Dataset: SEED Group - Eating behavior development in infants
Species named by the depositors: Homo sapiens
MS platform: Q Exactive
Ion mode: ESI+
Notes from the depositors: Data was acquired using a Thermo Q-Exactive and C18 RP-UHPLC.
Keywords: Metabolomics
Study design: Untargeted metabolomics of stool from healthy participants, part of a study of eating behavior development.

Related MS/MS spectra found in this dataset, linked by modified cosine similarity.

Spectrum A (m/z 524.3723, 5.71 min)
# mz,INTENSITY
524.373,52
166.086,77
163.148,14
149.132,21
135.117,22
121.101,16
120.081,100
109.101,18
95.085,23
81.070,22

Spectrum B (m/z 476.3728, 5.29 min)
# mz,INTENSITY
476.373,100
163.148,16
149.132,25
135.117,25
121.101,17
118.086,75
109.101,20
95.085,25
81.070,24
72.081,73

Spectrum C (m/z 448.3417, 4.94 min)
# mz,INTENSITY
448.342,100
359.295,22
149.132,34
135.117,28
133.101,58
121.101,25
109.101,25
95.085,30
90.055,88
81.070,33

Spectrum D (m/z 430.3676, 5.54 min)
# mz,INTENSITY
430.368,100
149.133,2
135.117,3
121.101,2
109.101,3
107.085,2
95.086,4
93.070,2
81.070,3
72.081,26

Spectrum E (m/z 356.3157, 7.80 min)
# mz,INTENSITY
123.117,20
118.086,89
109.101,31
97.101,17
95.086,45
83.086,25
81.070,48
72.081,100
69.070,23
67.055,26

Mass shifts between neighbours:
B to A: +47.999, +C4
C to B: +28.031, +C2H4
D to B: +46.005, +CH2O2
E to B: +120.057, +C8H8O

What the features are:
B: [M+H]+ of C29H49NO4; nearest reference CC(C)C(NC1CCC2(C)C(CCC3C2CCC2(C)C(C(C)CCC(=O)O)CCC32)C1)C(=O)O, or a close isomer.
A: C33H49NO4, [M+H]+, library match (level 2). SMILES CC(CCC(=O)O)C1CCC2C3CCC4CC(NC(Cc5ccccc5)C(=O)O)CCC4(C)C3CCC12C
C: The ion is C27H46NO4+. Likely class: Steroids and steroid derivatives.
D: Ion formula probably C28H48NO2+. Likely class: Steroids and steroid derivatives.
E: Ion C21H42NO3+, likely [M+H]+ of C21H41NO3; structure open.
